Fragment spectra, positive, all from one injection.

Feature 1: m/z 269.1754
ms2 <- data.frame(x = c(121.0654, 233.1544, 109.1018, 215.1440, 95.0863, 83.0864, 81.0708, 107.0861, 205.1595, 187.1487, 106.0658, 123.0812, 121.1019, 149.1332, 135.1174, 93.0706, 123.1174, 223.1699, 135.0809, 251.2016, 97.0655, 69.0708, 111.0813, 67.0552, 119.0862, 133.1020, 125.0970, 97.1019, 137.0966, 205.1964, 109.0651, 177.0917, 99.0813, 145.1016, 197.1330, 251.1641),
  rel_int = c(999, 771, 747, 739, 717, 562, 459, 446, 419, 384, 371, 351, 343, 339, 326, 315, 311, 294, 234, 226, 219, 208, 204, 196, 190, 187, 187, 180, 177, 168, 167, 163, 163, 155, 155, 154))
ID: Ion formula C15H25O4+; adduct and structure open. It comes off at 18.6 min.
Peak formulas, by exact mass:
- 67.0552 = C5H7+
- 69.0708 = C5H9+
- 81.0708 = C6H9+
- 83.0864 = C6H11+
- 93.0706 = C7H9+
- 95.0863 = C7H11+
- 97.0655 = C6H9O+
- 97.1019 = C7H13+
- 99.0813 = C6H11O+
- 107.0861 = C8H11+
- 109.0651 = C7H9O+
- 109.1018 = C8H13+
- 111.0813 = C7H11O+
- 119.0862 = C9H11+
- 121.0654 = C8H9O+
- 121.1019 = C9H13+
- 123.0812 = C8H11O+
- 123.1174 = C9H15+
- 125.0970 = C8H13O+
- 133.1020 = C10H13+
- 135.0809 = C9H11O+
- 135.1174 = C10H15+
- 137.0966 = C9H13O+
- 145.1016 = C11H13+
- 149.1332 = C11H17+
- 187.1487 = C14H19+ loss of CH6O4
- 197.1330 = C15H17+ loss of H8O4
- 205.1595 = C14H21O+ loss of CH2O2 + H2O
- 215.1440 = C15H19O+ loss of 3 H2O
- 223.1699 = C14H23O2+ loss of CH2O2
- 233.1544 = C15H21O2+ loss of 2 H2O

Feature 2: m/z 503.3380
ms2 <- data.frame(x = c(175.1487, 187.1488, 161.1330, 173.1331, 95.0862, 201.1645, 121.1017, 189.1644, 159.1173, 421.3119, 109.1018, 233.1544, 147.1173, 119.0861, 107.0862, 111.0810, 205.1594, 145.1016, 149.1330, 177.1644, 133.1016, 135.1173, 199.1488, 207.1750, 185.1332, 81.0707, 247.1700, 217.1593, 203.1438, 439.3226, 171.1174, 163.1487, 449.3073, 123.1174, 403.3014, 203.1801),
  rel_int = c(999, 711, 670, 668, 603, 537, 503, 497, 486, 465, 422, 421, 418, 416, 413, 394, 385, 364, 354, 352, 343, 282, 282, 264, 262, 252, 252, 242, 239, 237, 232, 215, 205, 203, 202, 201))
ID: [M+H]+ of C30H46O6. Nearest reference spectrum ilexgeninA, CC1CCC2(C(=O)O)CCC3(C)C(=CCC4C5(C)CCC(O)C(C)(C(=O)O)C5CCC43C)C2C1(C)O; the fit is partial, so an isomer is as likely. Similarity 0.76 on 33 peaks. It comes off at 18.6 min.
Peak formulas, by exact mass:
- 81.0707 = C6H9+
- 95.0862 = C7H11+
- 107.0862 = C8H11+
- 109.1018 = C8H13+
- 119.0861 = C9H11+
- 121.1017 = C9H13+
- 133.1016 = C10H13+
- 135.1173 = C10H15+
- 145.1016 = C11H13+
- 147.1173 = C11H15+
- 149.1330 = C11H17+
- 159.1173 = C12H15+
- 161.1330 = C12H17+
- 163.1487 = C12H19+
- 171.1174 = C13H15+
- 173.1331 = C13H17+
- 175.1487 = C13H19+
- 177.1644 = C13H21+
- 185.1332 = C14H17+
- 187.1488 = C14H19+
- 189.1644 = C14H21+
- 199.1488 = C15H19+
- 201.1645 = C15H21+
- 247.1700 = C16H23O2+
- 421.3119 = C29H41O2+ loss of CH6O4
- 439.3226 = C29H43O3+ loss of CH2O2 + H2O

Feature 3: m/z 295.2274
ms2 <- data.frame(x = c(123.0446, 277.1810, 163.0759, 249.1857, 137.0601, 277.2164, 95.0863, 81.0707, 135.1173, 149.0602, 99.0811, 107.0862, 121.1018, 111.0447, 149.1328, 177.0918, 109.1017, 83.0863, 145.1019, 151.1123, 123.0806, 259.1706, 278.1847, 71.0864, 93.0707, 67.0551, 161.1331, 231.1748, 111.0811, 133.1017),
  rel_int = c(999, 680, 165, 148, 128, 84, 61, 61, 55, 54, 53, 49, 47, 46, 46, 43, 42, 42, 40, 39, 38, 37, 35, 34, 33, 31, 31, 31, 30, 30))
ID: Ion formula C18H31O3+; adduct and structure open. It comes off at 18.6 min.
Peak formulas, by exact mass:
- 81.0707 = C6H9+
- 83.0863 = C6H11+
- 95.0863 = C7H11+
- 99.0811 = C6H11O+
- 107.0862 = C8H11+
- 109.1017 = C8H13+
- 111.0447 = C6H7O2+
- 121.1018 = C9H13+
- 123.0446 = C7H7O2+
- 135.1173 = C10H15+
- 137.0601 = C8H9O2+
- 145.1019 = C11H13+
- 149.0602 = C9H9O2+
- 149.1328 = C11H17+
- 249.1857 = C16H25O2+ loss of C2H6O

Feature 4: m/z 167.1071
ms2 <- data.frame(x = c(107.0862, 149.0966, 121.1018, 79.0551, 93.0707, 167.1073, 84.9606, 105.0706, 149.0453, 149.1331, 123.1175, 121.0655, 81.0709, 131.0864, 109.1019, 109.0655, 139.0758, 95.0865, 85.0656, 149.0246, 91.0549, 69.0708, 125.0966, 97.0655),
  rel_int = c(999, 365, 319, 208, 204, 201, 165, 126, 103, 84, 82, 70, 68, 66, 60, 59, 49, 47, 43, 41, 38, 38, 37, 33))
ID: Ion formula C10H15O2+; adduct and structure open. It comes off at 18.6 min.
Peak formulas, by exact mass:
- 79.0551 = C6H7+ loss of C4H8O2
- 81.0709 = C6H9+ loss of C4H6O2
- 85.0656 = C5H9O+ loss of C5H6O
- 93.0707 = C7H9+ loss of C3H6O2
- 95.0865 = C7H11+ loss of C3H4O2
- 105.0706 = C8H9+ loss of C2H6O2
- 107.0862 = C8H11+ loss of C2H4O2
- 109.0655 = C7H9O+ loss of C3H6O
- 109.1019 = C8H13+ loss of C2H2O2
- 121.0655 = C8H9O+ loss of C2H6O
- 121.1018 = C9H13+ loss of CH2O2
- 123.1175 = C9H15+ loss of CO2
- 131.0864 = C10H11+ loss of 2 H2O
- 139.0758 = C8H11O2+ loss of C2H4
- 149.0966 = C10H13O+ loss of H2O
- 167.1073 = C10H15O2+ (precursor)

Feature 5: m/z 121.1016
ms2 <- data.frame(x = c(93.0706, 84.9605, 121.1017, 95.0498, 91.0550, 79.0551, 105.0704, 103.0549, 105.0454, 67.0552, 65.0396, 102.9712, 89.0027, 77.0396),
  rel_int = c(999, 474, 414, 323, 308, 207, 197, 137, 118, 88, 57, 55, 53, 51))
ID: Ion formula C9H13+; adduct and structure open. It comes off at 18.6 min.
Chance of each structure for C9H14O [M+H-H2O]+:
- 0.13 2-methylocta-3,5,7-trien-2-ol, C=CC=CC=CC(C)(C)O
- 0.09 nona-3,5,7-trien-2-ol, CC=CC=CC=CC(C)O
- 0.04 2,6-dimethylhept-5-en-3-yn-2-ol, CC(C)=CC#CC(C)(C)O
- 0.74 none of these
Peak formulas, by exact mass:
- 65.0396 = C5H5+ loss of C4H8
- 67.0552 = C5H7+ loss of C4H6
- 77.0396 = C6H5+ loss of C3H8
- 79.0551 = C6H7+ loss of C3H6
- 91.0550 = C7H7+ loss of C2H6
- 93.0706 = C7H9+ loss of C2H4
- 105.0704 = C8H9+ loss of CH4
- 121.1017 = C9H13+ (precursor)

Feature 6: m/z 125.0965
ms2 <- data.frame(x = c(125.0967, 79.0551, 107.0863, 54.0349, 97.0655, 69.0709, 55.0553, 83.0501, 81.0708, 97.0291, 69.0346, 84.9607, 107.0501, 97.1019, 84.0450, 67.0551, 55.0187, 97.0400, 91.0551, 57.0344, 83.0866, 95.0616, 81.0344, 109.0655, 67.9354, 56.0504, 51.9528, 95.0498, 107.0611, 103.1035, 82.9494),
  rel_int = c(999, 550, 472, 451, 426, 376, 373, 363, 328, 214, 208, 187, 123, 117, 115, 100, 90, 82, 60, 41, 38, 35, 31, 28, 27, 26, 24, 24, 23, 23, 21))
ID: Ion formula C8H13O+; adduct and structure open. May be an in-source fragment of scan 1. It comes off at 18.6 min.
Peak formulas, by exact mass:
- 55.0187 = C3H3O+ loss of C5H10
- 55.0553 = C4H7+ loss of C4H6O
- 57.0344 = C3H5O+ loss of C5H8
- 67.0551 = C5H7+ loss of C3H6O
- 69.0346 = C4H5O+ loss of C4H8
- 69.0709 = C5H9+ loss of C3H4O
- 79.0551 = C6H7+ loss of C2H6O
- 81.0344 = C5H5O+ loss of C3H8
- 81.0708 = C6H9+ loss of C2H4O
- 83.0501 = C5H7O+ loss of C3H6
- 83.0866 = C6H11+ loss of C2H2O
- 91.0551 = C7H7+ loss of CH6O
- 95.0498 = C6H7O+ loss of C2H6
- 97.0655 = C6H9O+ loss of C2H4
- 97.1019 = C7H13+ loss of CO
- 107.0863 = C8H11+ loss of H2O
- 109.0655 = C7H9O+ loss of CH4
- 125.0967 = C8H13O+ (precursor)

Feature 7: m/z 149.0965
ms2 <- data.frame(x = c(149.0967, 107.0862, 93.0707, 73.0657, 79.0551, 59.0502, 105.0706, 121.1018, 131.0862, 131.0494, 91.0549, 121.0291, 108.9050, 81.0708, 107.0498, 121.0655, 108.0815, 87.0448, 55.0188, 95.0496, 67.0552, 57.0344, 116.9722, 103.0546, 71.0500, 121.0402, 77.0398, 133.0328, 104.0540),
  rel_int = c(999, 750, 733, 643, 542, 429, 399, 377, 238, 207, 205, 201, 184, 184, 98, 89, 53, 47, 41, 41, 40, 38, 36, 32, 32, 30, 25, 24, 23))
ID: Ion formula C10H13O+; adduct and structure open. Possibly formed in the source. Co-elutes with scan 4, which gives this ion as a fragment: possibly formed in the source. It comes off at 18.6 min.
Peak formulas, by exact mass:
- 55.0188 = C3H3O+ loss of C7H10
- 57.0344 = C3H5O+ loss of C7H8
- 59.0502 = C3H7O+ loss of C7H6
- 67.0552 = C5H7+ loss of C5H6O
- 71.0500 = C4H7O+ loss of C6H6
- 73.0657 = C4H9O+ loss of C6H4
- 79.0551 = C6H7+ loss of C4H6O
- 81.0708 = C6H9+ loss of C4H4O
- 91.0549 = C7H7+ loss of C3H6O
- 93.0707 = C7H9+ loss of C3H4O
- 95.0496 = C6H7O+ loss of C4H6
- 103.0546 = C8H7+ loss of C2H6O
- 105.0706 = C8H9+ loss of C2H4O
- 107.0498 = C7H7O+ loss of C3H6
- 107.0862 = C8H11+ loss of C2H2O
- 121.0655 = C8H9O+ loss of C2H4
- 121.1018 = C9H13+ loss of CO
- 131.0862 = C10H11+ loss of H2O
- 149.0967 = C10H13O+ (precursor)

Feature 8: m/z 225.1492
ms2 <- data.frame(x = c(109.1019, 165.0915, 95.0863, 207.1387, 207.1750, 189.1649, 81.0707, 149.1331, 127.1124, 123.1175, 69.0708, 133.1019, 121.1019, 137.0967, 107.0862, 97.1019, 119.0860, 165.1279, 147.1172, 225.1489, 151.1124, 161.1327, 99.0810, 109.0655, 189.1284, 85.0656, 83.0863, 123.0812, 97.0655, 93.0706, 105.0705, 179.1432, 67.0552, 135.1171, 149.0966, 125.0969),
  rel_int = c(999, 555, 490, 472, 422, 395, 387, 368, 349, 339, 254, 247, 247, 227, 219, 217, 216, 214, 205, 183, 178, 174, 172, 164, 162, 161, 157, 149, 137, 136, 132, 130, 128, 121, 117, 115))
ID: C13H21O3+; most likely C13H20O3 as [M+H]+. No structure assigned. It comes off at 18.6 min.
Peak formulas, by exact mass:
- 67.0552 = C5H7+
- 69.0708 = C5H9+
- 81.0707 = C6H9+
- 83.0863 = C6H11+
- 85.0656 = C5H9O+
- 93.0706 = C7H9+
- 95.0863 = C7H11+
- 97.0655 = C6H9O+
- 97.1019 = C7H13+
- 99.0810 = C6H11O+
- 105.0705 = C8H9+
- 107.0862 = C8H11+
- 109.0655 = C7H9O+
- 109.1019 = C8H13+
- 119.0860 = C9H11+
- 121.1019 = C9H13+
- 123.0812 = C8H11O+
- 123.1175 = C9H15+
- 125.0969 = C8H13O+
- 127.1124 = C8H15O+ loss of C5H6O2
- 133.1019 = C10H13+ loss of C3H8O3
- 135.1171 = C10H15+ loss of C3H6O3
- 137.0967 = C9H13O+ loss of C4H8O2
- 147.1172 = C11H15+ loss of C2H6O3
- 149.0966 = C10H13O+ loss of C3H8O2
- 149.1331 = C11H17+ loss of C2H4O3
- 151.1124 = C10H15O+ loss of C3H6O2
- 161.1327 = C12H17+ loss of CH2O2 + H2O
- 165.0915 = C10H13O2+ loss of C3H8O
- 165.1279 = C11H17O+ loss of C2H4O2
- 179.1432 = C12H19O+ loss of CH2O2
- 189.1284 = C13H17O+ loss of 2 H2O
- 207.1387 = C13H19O2+ loss of H2O
- 225.1489 = C13H21O3+ (precursor)

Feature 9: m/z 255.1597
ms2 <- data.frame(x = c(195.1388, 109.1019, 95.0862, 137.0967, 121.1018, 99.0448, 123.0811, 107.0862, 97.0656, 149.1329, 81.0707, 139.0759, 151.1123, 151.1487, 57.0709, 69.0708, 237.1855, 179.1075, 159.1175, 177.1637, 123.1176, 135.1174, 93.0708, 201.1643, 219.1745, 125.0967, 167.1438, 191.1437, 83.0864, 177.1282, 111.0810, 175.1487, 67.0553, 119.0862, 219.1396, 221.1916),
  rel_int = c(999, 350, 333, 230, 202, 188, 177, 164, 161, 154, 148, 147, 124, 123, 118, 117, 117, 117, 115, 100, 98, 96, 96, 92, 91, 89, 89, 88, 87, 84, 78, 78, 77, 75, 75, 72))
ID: Ion formula C14H23O4+; adduct and structure open. It comes off at 18.6 min.
Peak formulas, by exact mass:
- 57.0709 = C4H9+
- 67.0553 = C5H7+
- 69.0708 = C5H9+
- 81.0707 = C6H9+
- 83.0864 = C6H11+
- 93.0708 = C7H9+
- 95.0862 = C7H11+
- 97.0656 = C6H9O+
- 99.0448 = C5H7O2+
- 107.0862 = C8H11+
- 109.1019 = C8H13+
- 111.0810 = C7H11O+
- 119.0862 = C9H11+
- 121.1018 = C9H13+
- 123.0811 = C8H11O+
- 123.1176 = C9H15+
- 125.0967 = C8H13O+
- 135.1174 = C10H15+
- 137.0967 = C9H13O+
- 139.0759 = C8H11O2+
- 149.1329 = C11H17+
- 151.1123 = C10H15O+
- 151.1487 = C11H19+
- 159.1175 = C12H15+ loss of C2H8O4
- 167.1438 = C11H19O+ loss of C3H4O3
- 175.1487 = C13H19+ loss of CH4O4
- 177.1282 = C12H17O+ loss of C2H6O3
- 179.1075 = C11H15O2+ loss of C3H8O2
- 191.1437 = C13H19O+ loss of CH2O2 + H2O
- 195.1388 = C12H19O2+ loss of C2H4O2
- 219.1396 = C14H19O2+ loss of 2 H2O

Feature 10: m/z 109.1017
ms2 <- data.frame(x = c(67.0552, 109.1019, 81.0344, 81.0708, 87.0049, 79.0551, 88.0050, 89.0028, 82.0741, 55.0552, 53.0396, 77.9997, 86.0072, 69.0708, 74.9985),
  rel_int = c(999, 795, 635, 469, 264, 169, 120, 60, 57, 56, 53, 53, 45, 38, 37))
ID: Ion formula C8H13+; adduct and structure open. It comes off at 18.6 min.
Peak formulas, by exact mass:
- 53.0396 = C4H5+ loss of C4H8
- 55.0552 = C4H7+ loss of C4H6
- 67.0552 = C5H7+ loss of C3H6
- 79.0551 = C6H7+ loss of C2H6
- 81.0708 = C6H9+ loss of C2H4
- 109.1019 = C8H13+ (precursor)

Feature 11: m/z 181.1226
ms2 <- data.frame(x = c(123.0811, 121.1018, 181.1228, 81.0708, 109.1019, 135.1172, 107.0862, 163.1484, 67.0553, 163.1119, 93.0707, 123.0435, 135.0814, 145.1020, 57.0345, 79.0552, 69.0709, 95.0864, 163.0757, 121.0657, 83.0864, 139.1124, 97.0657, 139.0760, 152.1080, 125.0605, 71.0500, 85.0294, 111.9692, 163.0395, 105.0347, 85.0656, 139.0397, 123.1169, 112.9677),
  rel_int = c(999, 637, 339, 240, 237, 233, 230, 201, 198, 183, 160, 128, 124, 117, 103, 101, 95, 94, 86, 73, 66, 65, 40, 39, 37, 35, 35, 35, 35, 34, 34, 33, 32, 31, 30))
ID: Ion formula C11H17O2+; adduct and structure open. It comes off at 18.6 min.
Peak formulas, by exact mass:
- 57.0345 = C3H5O+
- 67.0553 = C5H7+
- 69.0709 = C5H9+
- 79.0552 = C6H7+
- 81.0708 = C6H9+
- 83.0864 = C6H11+ loss of C5H6O2
- 93.0707 = C7H9+ loss of C4H8O2
- 95.0864 = C7H11+ loss of C4H6O2
- 97.0657 = C6H9O+ loss of C5H8O
- 107.0862 = C8H11+ loss of C3H6O2
- 109.1019 = C8H13+ loss of C3H4O2
- 121.0657 = C8H9O+ loss of C3H8O
- 121.1018 = C9H13+ loss of C2H4O2
- 123.0811 = C8H11O+ loss of C3H6O
- 135.0814 = C9H11O+ loss of C2H6O
- 135.1172 = C10H15+ loss of CH2O2
- 139.1124 = C9H15O+ loss of C2H2O
- 145.1020 = C11H13+ loss of 2 H2O
- 163.1119 = C11H15O+ loss of H2O
- 181.1228 = C11H17O2+ (precursor)

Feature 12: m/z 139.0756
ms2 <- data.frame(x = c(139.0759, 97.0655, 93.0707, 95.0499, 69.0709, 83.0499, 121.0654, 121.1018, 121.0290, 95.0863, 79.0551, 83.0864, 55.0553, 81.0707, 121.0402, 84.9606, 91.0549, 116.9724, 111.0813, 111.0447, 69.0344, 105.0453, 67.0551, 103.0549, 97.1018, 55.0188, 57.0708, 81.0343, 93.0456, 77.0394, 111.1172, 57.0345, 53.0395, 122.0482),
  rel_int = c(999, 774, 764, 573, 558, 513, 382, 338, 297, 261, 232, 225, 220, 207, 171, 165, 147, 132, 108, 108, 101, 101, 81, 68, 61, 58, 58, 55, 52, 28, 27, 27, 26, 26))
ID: Ion formula C8H11O2+; adduct and structure open. It comes off at 18.6 min.
Peak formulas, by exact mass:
- 55.0188 = C3H3O+ loss of C5H8O
- 55.0553 = C4H7+ loss of C4H4O2
- 57.0708 = C4H9+ loss of C4H2O2
- 67.0551 = C5H7+ loss of C3H4O2
- 69.0344 = C4H5O+ loss of C4H6O
- 69.0709 = C5H9+ loss of C3H2O2
- 79.0551 = C6H7+ loss of C2H4O2
- 81.0343 = C5H5O+ loss of C3H6O
- 81.0707 = C6H9+ loss of C2H2O2
- 83.0499 = C5H7O+ loss of C3H4O
- 83.0864 = C6H11+ loss of C2O2
- 91.0549 = C7H7+ loss of CH4O2
- 93.0707 = C7H9+ loss of CH2O2
- 95.0499 = C6H7O+ loss of C2H4O
- 95.0863 = C7H11+ loss of CO2
- 97.0655 = C6H9O+ loss of C2H2O
- 103.0549 = C8H7+ loss of 2 H2O
- 111.0447 = C6H7O2+ loss of C2H4
- 111.0813 = C7H11O+ loss of CO
- 121.0654 = C8H9O+ loss of H2O
- 139.0759 = C8H11O2+ (precursor)

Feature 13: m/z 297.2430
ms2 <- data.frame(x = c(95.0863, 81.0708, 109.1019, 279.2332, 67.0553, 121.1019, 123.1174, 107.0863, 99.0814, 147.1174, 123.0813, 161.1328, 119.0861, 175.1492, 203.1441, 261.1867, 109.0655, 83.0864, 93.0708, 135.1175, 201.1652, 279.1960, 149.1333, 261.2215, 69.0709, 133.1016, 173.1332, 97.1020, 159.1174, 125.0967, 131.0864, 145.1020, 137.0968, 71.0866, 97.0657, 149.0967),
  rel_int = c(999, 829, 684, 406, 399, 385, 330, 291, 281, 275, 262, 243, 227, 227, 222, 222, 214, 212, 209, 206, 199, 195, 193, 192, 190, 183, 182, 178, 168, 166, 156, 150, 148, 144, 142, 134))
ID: Ion formula C18H33O3+; adduct and structure open. It comes off at 18.6 min.
Peak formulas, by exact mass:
- 67.0553 = C5H7+
- 69.0709 = C5H9+
- 71.0866 = C5H11+
- 81.0708 = C6H9+
- 83.0864 = C6H11+
- 93.0708 = C7H9+
- 95.0863 = C7H11+
- 97.0657 = C6H9O+
- 97.1020 = C7H13+
- 99.0814 = C6H11O+
- 107.0863 = C8H11+
- 109.0655 = C7H9O+
- 109.1019 = C8H13+
- 119.0861 = C9H11+
- 121.1019 = C9H13+
- 123.0813 = C8H11O+
- 123.1174 = C9H15+
- 125.0967 = C8H13O+
- 131.0864 = C10H11+
- 133.1016 = C10H13+
- 135.1175 = C10H15+
- 137.0968 = C9H13O+
- 145.1020 = C11H13+
- 147.1174 = C11H15+
- 149.0967 = C10H13O+
- 149.1333 = C11H17+
- 159.1174 = C12H15+
- 161.1328 = C12H17+
- 201.1652 = C15H21+ loss of C3H12O3
- 279.2332 = C18H31O2+ loss of H2O

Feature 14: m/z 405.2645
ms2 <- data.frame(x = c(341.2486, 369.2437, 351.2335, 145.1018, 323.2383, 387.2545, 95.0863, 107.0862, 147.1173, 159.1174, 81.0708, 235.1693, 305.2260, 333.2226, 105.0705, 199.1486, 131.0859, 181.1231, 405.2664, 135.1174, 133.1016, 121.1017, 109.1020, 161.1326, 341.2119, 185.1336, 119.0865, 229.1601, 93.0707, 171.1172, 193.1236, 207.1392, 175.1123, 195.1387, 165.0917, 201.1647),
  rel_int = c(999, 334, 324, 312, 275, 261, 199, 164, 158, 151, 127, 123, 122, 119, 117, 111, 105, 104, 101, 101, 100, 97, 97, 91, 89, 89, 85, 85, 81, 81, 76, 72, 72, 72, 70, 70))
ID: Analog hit: 12-Ketolithocholic acid | CC(CCC(=O)O)C1CCC2C3CCC4CC(O)CCC4(C)C3CC(=O)C12C | [M+H]+ | delta +13.9793 | +O -H2. 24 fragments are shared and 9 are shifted. Ion C24H37O5+, neutral C24H36O5. Treat the relationship as a lead only. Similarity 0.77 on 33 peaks. It comes off at 18.6 min.
Peak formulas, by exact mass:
- 81.0708 = C6H9+
- 93.0707 = C7H9+
- 95.0863 = C7H11+
- 105.0705 = C8H9+
- 107.0862 = C8H11+
- 109.1020 = C8H13+
- 119.0865 = C9H11+
- 121.1017 = C9H13+
- 131.0859 = C10H11+
- 133.1016 = C10H13+
- 135.1174 = C10H15+
- 145.1018 = C11H13+
- 147.1173 = C11H15+
- 159.1174 = C12H15+
- 161.1326 = C12H17+
- 171.1172 = C13H15+
- 175.1123 = C12H15O+
- 185.1336 = C14H17+
- 199.1486 = C15H19+
- 201.1647 = C15H21+
- 229.1601 = C16H21O+
- 323.2383 = C23H31O+ loss of CH6O4
- 333.2226 = C24H29O+ loss of H8O4
- 341.2486 = C23H33O2+ loss of CH2O2 + H2O
- 351.2335 = C24H31O2+ loss of 3 H2O
- 369.2437 = C24H33O3+ loss of 2 H2O
- 387.2545 = C24H35O4+ loss of H2O
- 405.2664 = C24H37O5+ (precursor)

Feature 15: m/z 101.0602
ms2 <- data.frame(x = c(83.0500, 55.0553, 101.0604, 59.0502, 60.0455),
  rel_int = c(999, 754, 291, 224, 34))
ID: C5H9O2+; most likely C5H8O2 as [M+H]+. No structure assigned. Class: Lactones. It comes off at 18.6 min.
Chance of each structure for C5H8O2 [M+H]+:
- 0.27 Gamma-Valerolactone, CC1CCC(=O)O1
- 0.04 4-ethyloxetan-2-one, CCC1CC(=O)O1
- 0.04 5-valerolactone, O=C1CCCCO1
- 0.04 pent-2-enoic acid, CCC=CC(=O)O
- 0.61 none of these
Peak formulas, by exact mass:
- 55.0553 = C4H7+ loss of CH2O2
- 59.0502 = C3H7O+ loss of C2H2O
- 83.0500 = C5H7O+ loss of H2O
- 101.0604 = C5H9O2+ (precursor)

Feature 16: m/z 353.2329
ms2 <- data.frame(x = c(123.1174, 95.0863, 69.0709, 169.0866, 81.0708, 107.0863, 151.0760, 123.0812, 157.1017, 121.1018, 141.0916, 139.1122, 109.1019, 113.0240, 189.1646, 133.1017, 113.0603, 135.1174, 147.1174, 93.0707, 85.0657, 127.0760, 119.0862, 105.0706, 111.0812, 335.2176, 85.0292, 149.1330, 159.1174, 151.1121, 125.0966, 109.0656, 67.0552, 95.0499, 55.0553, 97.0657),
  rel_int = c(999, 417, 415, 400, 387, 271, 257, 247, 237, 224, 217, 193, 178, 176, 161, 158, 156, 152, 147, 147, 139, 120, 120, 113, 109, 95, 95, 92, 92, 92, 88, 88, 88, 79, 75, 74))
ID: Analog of methyl (2E,4E,8E)-7,13-dihydroxy-4,8,12-trimethyltetradeca-2,4,8-trienoate (COC(=O)C=CC(C)=CCC(O)C(C)=CCCC(C)C(C)O); mass difference +42.0106, +C2H2O. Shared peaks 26, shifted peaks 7. Ion C20H33O5+, neutral C20H32O5. The link is tentative. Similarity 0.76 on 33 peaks. It comes off at 18.7 min.
Peak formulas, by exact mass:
- 55.0553 = C4H7+
- 67.0552 = C5H7+
- 69.0709 = C5H9+
- 81.0708 = C6H9+
- 85.0657 = C5H9O+
- 93.0707 = C7H9+
- 95.0499 = C6H7O+
- 95.0863 = C7H11+
- 97.0657 = C6H9O+
- 105.0706 = C8H9+
- 107.0863 = C8H11+
- 109.0656 = C7H9O+
- 109.1019 = C8H13+
- 111.0812 = C7H11O+
- 113.0603 = C6H9O2+
- 119.0862 = C9H11+
- 121.1018 = C9H13+
- 123.0812 = C8H11O+
- 123.1174 = C9H15+
- 125.0966 = C8H13O+
- 127.0760 = C7H11O2+
- 133.1017 = C10H13+
- 135.1174 = C10H15+
- 141.0916 = C8H13O2+
- 147.1174 = C11H15+
- 151.0760 = C9H11O2+
- 151.1121 = C10H15O+
- 157.1017 = C12H13+
- 159.1174 = C12H15+
- 169.0866 = C9H13O3+

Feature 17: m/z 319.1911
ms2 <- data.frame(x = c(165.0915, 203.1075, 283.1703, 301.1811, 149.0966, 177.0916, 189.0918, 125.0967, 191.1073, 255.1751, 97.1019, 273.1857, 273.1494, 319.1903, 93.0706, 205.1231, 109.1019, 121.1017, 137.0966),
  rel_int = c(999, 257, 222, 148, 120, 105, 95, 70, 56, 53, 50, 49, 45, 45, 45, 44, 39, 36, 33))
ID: Ion formula C19H27O4+; adduct and structure open. It comes off at 18.7 min.
Peak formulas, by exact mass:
- 93.0706 = C7H9+
- 97.1019 = C7H13+
- 125.0967 = C8H13O+
- 149.0966 = C10H13O+
- 165.0915 = C10H13O2+
- 177.0916 = C11H13O2+
- 189.0918 = C12H13O2+
- 191.1073 = C12H15O2+
- 203.1075 = C13H15O2+
- 205.1231 = C13H17O2+
- 255.1751 = C18H23O+ loss of CH2O2 + H2O
- 273.1494 = C17H21O3+ loss of C2H6O
- 273.1857 = C18H25O2+ loss of CH2O2
- 283.1703 = C19H23O2+ loss of 2 H2O
- 301.1811 = C19H25O3+ loss of H2O
- 319.1903 = C19H27O4+ (precursor)

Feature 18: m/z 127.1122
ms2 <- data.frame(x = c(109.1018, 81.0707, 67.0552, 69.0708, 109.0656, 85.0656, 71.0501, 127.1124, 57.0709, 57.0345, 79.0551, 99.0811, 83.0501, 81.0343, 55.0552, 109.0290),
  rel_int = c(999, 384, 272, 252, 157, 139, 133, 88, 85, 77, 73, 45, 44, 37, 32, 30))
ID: Ion formula C8H15O+; adduct and structure open. It comes off at 18.7 min.
Peak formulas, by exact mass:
- 57.0345 = C3H5O+ loss of C5H10
- 57.0709 = C4H9+ loss of C4H6O
- 67.0552 = C5H7+ loss of C3H8O
- 69.0708 = C5H9+ loss of C3H6O
- 71.0501 = C4H7O+ loss of C4H8
- 79.0551 = C6H7+ loss of C2H8O
- 81.0707 = C6H9+ loss of C2H6O
- 83.0501 = C5H7O+ loss of C3H8
- 85.0656 = C5H9O+ loss of C3H6
- 99.0811 = C6H11O+ loss of C2H4
- 109.1018 = C8H13+ loss of H2O
- 127.1124 = C8H15O+ (precursor)

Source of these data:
Source given for the study: C57BL/6
MS platform: Q-Exactive
Study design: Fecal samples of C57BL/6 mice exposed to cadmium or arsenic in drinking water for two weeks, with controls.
Method: nanoLC Q-Exactive positive DDA
Data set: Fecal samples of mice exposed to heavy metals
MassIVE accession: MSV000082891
